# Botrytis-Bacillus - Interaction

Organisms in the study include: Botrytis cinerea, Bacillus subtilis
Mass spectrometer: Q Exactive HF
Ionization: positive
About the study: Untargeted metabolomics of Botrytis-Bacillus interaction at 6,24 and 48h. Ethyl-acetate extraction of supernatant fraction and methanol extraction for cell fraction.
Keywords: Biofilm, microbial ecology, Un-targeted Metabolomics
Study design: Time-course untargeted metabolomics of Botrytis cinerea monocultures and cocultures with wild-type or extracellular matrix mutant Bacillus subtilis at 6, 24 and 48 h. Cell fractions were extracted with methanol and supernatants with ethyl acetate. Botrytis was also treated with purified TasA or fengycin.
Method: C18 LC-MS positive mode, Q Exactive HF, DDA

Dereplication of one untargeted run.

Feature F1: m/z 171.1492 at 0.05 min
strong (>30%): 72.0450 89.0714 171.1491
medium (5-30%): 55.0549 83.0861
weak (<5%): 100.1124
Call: C9H19N2O+; most likely C9H18N2O as [M+H]+. No structure assigned. Estimated probability 0.90.
Structure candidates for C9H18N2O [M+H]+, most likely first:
3-Cyclohexyl-1,1-dimethylurea, CN(C)C(=O)NC1CCCCC1 (0.28)
not listed (0.72)
Annotated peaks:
55.0549 = C4H7+
72.0450 = C3H6NO+ (C6H13N lost)
83.0861 = C6H11+ (C3H8N2O lost)
89.0714 = C3H9N2O+ (C6H10 lost)
100.1124 = C6H14N+ (C3H5NO lost)
171.1491 = precursor

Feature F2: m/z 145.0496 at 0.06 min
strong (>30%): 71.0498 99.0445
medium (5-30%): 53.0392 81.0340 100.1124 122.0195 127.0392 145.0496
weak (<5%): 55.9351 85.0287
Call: Ion formula C6H9O4+; adduct and structure open. May be an in-source fragment. Estimated probability 1.00.
Annotated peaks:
53.0392 = C4H5+ (C2H4O4 lost)
71.0498 = C4H7O+ (C2H2O3 lost)
81.0340 = C5H5O+ (CH2O2 + H2O lost)
85.0287 = C4H5O2+ (C2H4O2 lost)
99.0445 = C5H7O2+ (CH2O2 lost)
127.0392 = C6H7O3+ (H2O lost)
145.0496 = precursor

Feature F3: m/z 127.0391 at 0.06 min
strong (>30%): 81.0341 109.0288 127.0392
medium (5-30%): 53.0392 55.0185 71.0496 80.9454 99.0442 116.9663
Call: Ion formula C6H7O3+; adduct and structure open. Estimated probability 1.00.
Annotated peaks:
53.0392 = C4H5+ (C2H2O3 lost)
55.0185 = C3H3O+ (C3H4O2 lost)
71.0496 = C4H7O+ (C2O2 lost)
81.0341 = C5H5O+ (CH2O2 lost)
99.0442 = C5H7O2+ (CO lost)
109.0288 = C6H5O2+ (H2O lost)
127.0392 = precursor

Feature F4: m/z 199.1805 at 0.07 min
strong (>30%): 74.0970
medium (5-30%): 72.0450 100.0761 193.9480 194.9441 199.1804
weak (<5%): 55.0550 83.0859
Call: C11H23N2O+; most likely C11H22N2O as [M+H]+. No structure assigned. Estimated probability 0.94.
Structure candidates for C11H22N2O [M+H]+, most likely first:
3-cyclohexyl-1,1-diethylurea, CCN(CC)C(=O)NC1CCCCC1 (0.20)
not listed (0.80)
Annotated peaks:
72.0450 = C3H6NO+
74.0970 = C4H12N+
83.0859 = C6H11+
100.0761 = C5H10NO+ (C6H13N lost)
199.1804 = precursor

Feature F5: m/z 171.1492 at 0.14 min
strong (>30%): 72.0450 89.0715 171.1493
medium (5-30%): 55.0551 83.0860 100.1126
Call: C9H19N2O+; most likely C9H18N2O as [M+H]+. No structure assigned. Estimated probability 0.90.
Structure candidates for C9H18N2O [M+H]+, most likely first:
3-Cyclohexyl-1,1-dimethylurea, CN(C)C(=O)NC1CCCCC1 (0.28)
not listed (0.72)
Annotated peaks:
55.0551 = C4H7+
72.0450 = C3H6NO+ (C6H13N lost)
83.0860 = C6H11+ (C3H8N2O lost)
89.0715 = C3H9N2O+ (C6H10 lost)
100.1126 = C6H14N+ (C3H5NO lost)
171.1493 = precursor

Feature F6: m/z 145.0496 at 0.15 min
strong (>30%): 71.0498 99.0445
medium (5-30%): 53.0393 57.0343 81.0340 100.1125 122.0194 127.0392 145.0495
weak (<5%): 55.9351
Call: Ion formula C6H9O4+; adduct and structure open. May be an in-source fragment. Estimated probability 1.00.
Annotated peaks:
53.0393 = C4H5+ (C2H4O4 lost)
57.0343 = C3H5O+ (C3H4O3 lost)
71.0498 = C4H7O+ (C2H2O3 lost)
81.0340 = C5H5O+ (CH2O2 + H2O lost)
99.0445 = C5H7O2+ (CH2O2 lost)
127.0392 = C6H7O3+ (H2O lost)
145.0495 = precursor

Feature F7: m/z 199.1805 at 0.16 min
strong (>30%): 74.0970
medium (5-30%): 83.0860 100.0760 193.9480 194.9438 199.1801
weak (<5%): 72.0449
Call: C11H23N2O+; most likely C11H22N2O as [M+H]+. No structure assigned. Estimated probability 0.95.
Structure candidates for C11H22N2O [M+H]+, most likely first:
3-cyclohexyl-1,1-diethylurea, CCN(CC)C(=O)NC1CCCCC1 (0.20)
not listed (0.80)
Annotated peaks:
72.0449 = C3H6NO+
74.0970 = C4H12N+
83.0860 = C6H11+
100.0760 = C5H10NO+ (C6H13N lost)
199.1801 = precursor

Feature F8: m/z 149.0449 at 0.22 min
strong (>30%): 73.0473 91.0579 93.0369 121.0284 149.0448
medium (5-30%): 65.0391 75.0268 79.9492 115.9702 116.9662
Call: Unknown.

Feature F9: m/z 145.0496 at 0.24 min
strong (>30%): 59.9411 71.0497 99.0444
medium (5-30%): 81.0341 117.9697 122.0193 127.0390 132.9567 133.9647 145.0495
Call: Ion formula C6H9O4+; adduct and structure open. May be an in-source fragment. Estimated probability 1.00.
Annotated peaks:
71.0497 = C4H7O+ (C2H2O3 lost)
81.0341 = C5H5O+ (CH2O2 + H2O lost)
99.0444 = C5H7O2+ (CH2O2 lost)
127.0390 = C6H7O3+ (H2O lost)
145.0495 = precursor

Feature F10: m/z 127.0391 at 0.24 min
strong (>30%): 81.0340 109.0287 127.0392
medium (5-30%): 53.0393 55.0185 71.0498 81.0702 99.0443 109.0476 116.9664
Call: Ion formula C6H7O3+; adduct and structure open. Estimated probability 1.00.
Annotated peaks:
53.0393 = C4H5+ (C2H2O3 lost)
55.0185 = C3H3O+ (C3H4O2 lost)
71.0498 = C4H7O+ (C2O2 lost)
81.0340 = C5H5O+ (CH2O2 lost)
99.0443 = C5H7O2+ (CO lost)
109.0287 = C6H5O2+ (H2O lost)
127.0392 = precursor

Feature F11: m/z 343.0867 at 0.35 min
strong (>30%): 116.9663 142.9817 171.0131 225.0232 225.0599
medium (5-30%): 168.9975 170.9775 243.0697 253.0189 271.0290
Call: No annotation.

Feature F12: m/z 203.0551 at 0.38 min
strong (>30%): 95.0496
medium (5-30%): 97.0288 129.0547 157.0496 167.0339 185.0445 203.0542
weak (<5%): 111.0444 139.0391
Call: Level 3: related to the [M+H-2H2O]+ ion of Quinic acid, O=C(O)C1(O)CC(O)C(O)C(O)C1, with +CH2O2 (+46.0055 Da). That gives C8H11O6+. The scaffold is a hypothesis.
Annotated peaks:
95.0496 = C6H7O+
111.0444 = C6H7O2+ (C2H4O4 lost)
129.0547 = C6H9O3+ (C2H2O3 lost)
139.0391 = C7H7O3+ (CH2O2 + H2O lost)
157.0496 = C7H9O4+ (CH2O2 lost)
167.0339 = C8H7O4+ (2 H2O lost)
185.0445 = C8H9O5+ (H2O lost)
203.0542 = precursor
